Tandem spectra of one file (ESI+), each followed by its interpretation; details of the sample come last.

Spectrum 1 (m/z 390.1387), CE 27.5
strong (>30%): 163.039 [C9H7O3+]
medium (5-30%): 135.044 [C8H7O2+] 145.028 [C9H5O2+]
weak (<5%): 89.039 111.044 117.033 164.042 355.101
Best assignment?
Ion C16H24NO10+, likely [M+NH4]+ of C16H20O10; structure open.

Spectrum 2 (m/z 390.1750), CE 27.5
strong (>30%): 137.060 [C8H9O2+] 211.096 [C11H15O4+]
medium (5-30%): 85.029 [C4H5O2+] 147.044 179.070 [C10H11O3+]
weak (<5%): 69.034 [C4H5O+] 69.996 70.066 91.055 [C7H7+] 97.029 [C5H5O2+] 105.070 119.049 [C8H7O+] 133.065 151.075 153.054 [C8H9O3+] 212.100 238.107
Which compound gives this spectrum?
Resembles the [M+NH4]+ spectrum of 2-Hydroxy-4-(2-hydroxyethyl)phenyl-beta-D-glucopyranoside (OCCc1ccc(OC2OC(CO)C(O)C(O)C2O)c(O)c1, m/z 334.1496); the precursor differs by +C3H4O. So [M+NH4]+ of C17H24O9. The scaffold is a hypothesis. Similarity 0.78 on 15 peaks.

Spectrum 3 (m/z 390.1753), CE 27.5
strong (>30%): 105.070 [C8H9+] 133.065 [C9H9O+] 161.060 [C10H9O2+] 193.086 [C11H13O3+]
medium (5-30%): 79.055 [C6H7+] 85.029 [C4H5O2+] 103.055 [C8H7+] 115.054 [C9H7+] 119.049 [C8H7O+] 211.096 [C11H15O4+] 228.123
weak (<5%): 69.034 91.055 [C7H7+] 97.029 [C5H5O2+] 107.049 [C7H7O+] 149.059 [C9H9O2+] 171.020 210.113
Best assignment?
Neutral formula C17H24O9 ([M+NH4]+); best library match Syringin, SMILES COc1cc(C=CCO)cc(OC)c1OC1OC(CO)C(O)C(O)C1O. Stereochemistry is not determined.

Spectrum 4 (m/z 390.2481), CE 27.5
strong (>30%): 105.034 [C7H5O+] 175.148 [C13H19+] 177.164 [C13H21+]
medium (5-30%): 69.071 [C5H9+] 81.070 [C6H9+] 85.029 [C4H5O2+] 93.070 [C7H9+] 95.086 [C7H11+] 105.070 [C8H9+] 107.049 [C7H7O+] 107.086 [C8H11+] 109.101 [C8H13+] 119.086 [C9H11+] 121.101 [C9H13+] 133.101 [C10H13+] 149.023 [C8H5O3+] 239.094 270.076
Which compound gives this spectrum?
Ion C19H36NO7+, likely [M+NH4]+ of C19H32O7; structure open.

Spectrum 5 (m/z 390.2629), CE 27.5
strong (>30%): 390.263 [precursor]
medium (5-30%): 57.071 [C4H9+] 71.086 [C5H11+] 95.050 [C6H7O+] 95.086 [C7H11+] 107.049 [C7H7O+] 119.049 [C8H7O+] 123.044 [C7H7O2+] 147.044 [C9H7O2+] 149.023 [C8H5O3+] 162.091 [C10H12NO+] 226.216 [C14H28NO+] 344.258 [C22H34NO2+ (loss of CH2O2)]
weak (<5%): 67.055 [C5H7+] 81.070 [C6H9+] 121.065 [C8H9O+] 165.054 [C9H9O3+] 208.096 [C11H14NO3+]
Which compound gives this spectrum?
Ion C23H36NO4+, likely [M+H]+ of C23H35NO4; structure open.
Chance of each structure for C23H35NO4 [M+H]+: 0.23 CCCCCCCCCCCC(=O)C=CNC(Cc1ccc(O)cc1)C(=O)O (in silico); 0.77 other

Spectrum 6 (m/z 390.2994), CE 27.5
strong (>30%): 276.232 [C18H30NO+] 390.300 [precursor]
weak (<5%): 69.071 [C5H9+] 69.986 73.029 [C3H5O2+] 73.065 [C4H9O+] 93.058 107.073 120.081 [C8H10N+] 122.096 [C8H12N+] 132.081 [C9H10N+] 134.060 [C8H8NO+] 148.075 [C9H10NO+] 149.023 [C8H5O3+] 162.090 164.107 [C10H14NO+] 234.186 [C15H24NO+] 234.221
Annotation?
Ion formula C24H40NO3+; adduct and structure open.

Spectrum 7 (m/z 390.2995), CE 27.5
strong (>30%): 276.232 [C18H30NO+] 390.300 [precursor]
medium (5-30%): 69.071 [C5H9+] 149.023 [C8H5O3+]
weak (<5%): 57.071 [C4H9+] 71.086 73.065 [C4H9O+] 93.058 107.073 122.096 [C8H12N+] 134.060 [C8H8NO+] 148.075 [C9H10NO+] 162.091 [C10H12NO+] 164.107 [C10H14NO+] 234.185 234.221 277.235 328.320
Annotation?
Ion formula C24H40NO3+; adduct and structure open.

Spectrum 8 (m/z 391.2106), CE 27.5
strong (>30%): 167.070 [C9H11O3+] 205.122 [C13H17O2+]
medium (5-30%): 79.055 [C6H7+] 107.049 [C7H7O+] 123.044 [C7H7O2+] 137.059 [C8H9O2+] 145.101 [C11H13+] 149.023 [C8H5O3+] 153.054 [C8H9O3+] 173.096 [C12H13O+] 237.148 [C14H21O3+] 391.211 [precursor]
weak (<5%): 121.065 [C8H9O+] 145.065 [C10H9O+] 151.075 [C9H11O2+] 163.075 [C10H11O2+] 299.164 [C19H23O3+ (loss of C3H8O3)] 327.158
Which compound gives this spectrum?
Ion C22H31O6+, likely [M+H]+ of C22H30O6; structure open. Class: Dibenzylbutane lignans.
Chance of each structure for C22H30O6 [M+H]+: 0.18 Pregomisin, COc1cc(CC(C)C(C)Cc2cc(O)c(OC)c(OC)c2)cc(O)c1OC; 0.08 COc1cc(CC(C)C(C)Cc2cc(OC)c(O)c(OC)c2)cc(OC)c1O; 0.74 other

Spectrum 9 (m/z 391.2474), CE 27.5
strong (>30%): 57.071 [C4H9+] 71.086 [C5H11+] 81.070 [C6H9+] 95.086 [C7H11+] 149.023 [C8H5O3+] 159.080 [C11H11O+] 187.075 [C12H11O2+] 237.112 [C13H17O4+]
medium (5-30%): 67.055 [C5H7+] 69.071 [C5H9+] 85.102 [C6H13+] 91.055 [C7H7+] 131.085 [C10H11+] 155.143 [C10H19O+] 167.034 [C8H7O4+] 176.082 [C11H12O2+•] 219.101 [C13H15O3+] 222.089 [C12H14O4+•]
Best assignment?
Tentative composition C23H35O5+.

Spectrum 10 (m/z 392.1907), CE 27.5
strong (>30%): 107.049 [C7H7O+] 195.101 [C11H15O3+] 213.112 [C11H17O4+]
medium (5-30%): 85.029 [C4H5O2+] 135.080 [C9H11O+] 163.075 [C10H11O2+] 167.070 [C9H11O3+]
weak (<5%): 69.034 79.055 103.055 105.034 105.070 154.062 180.077 196.105 207.101 223.097 237.112
What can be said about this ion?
Ion C17H30NO9+, likely [M+NH4]+ of C17H26O9; structure open.
Chance of each structure for C17H26O9 [M+NH4]+: 0.47 Dihydrosyringin, COc1cc(CCCO)cc(OC)c1OC1OC(CO)C(O)C(O)C1O; 0.53 other

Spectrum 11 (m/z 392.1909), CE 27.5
strong (>30%): 107.086 [C8H11+] 135.080 [C9H11O+] 163.075 [C10H11O2+] 181.086 [C10H13O3+] 213.112 [C11H17O4+]
medium (5-30%): 79.055 [C6H7+] 85.029 [C4H5O2+] 91.055 [C7H7+] 105.070 [C8H9+] 117.070 [C9H9+] 135.117
weak (<5%): 69.034 [C4H5O+] 93.070 [C7H9+] 99.044 115.054 [C9H7+] 149.023 195.101 [C11H15O3+] 230.183
What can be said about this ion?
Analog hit: Deoxyloganic acid (Not validated) | CC1CCC2C(C(=O)O)=COC(OC3OC(CO)C(O)C(O)C3O)C12 | [M+NH4]+ | delta +14.0157 | +CH2. So [M+NH4]+ of C17H26O9. The scaffold is a hypothesis.

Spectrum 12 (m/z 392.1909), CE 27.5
strong (>30%): 107.049 [C7H7O+] 195.101 [C11H15O3+] 213.112 [C11H17O4+]
medium (5-30%): 85.029 [C4H5O2+] 135.080 [C9H11O+] 163.075 [C10H11O2+] 167.070 [C9H11O3+]
weak (<5%): 79.055 95.049 97.029 103.055 105.070 149.023 154.062 180.078 181.032 196.105 199.042
Which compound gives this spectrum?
Ion C17H30NO9+, likely [M+NH4]+ of C17H26O9; structure open. Class: Organooxygen compounds.
Chance of each structure for C17H26O9 [M+NH4]+: 0.47 Dihydrosyringin, COc1cc(CCCO)cc(OC)c1OC1OC(CO)C(O)C(O)C1O; 0.53 other

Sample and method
Organism listed for the study: Houttuynia cordata
Mass spectrometer: Q Exactive
Dataset: Reference metabolome of Houttuynia cordata, several tissues, redundant spectra removed
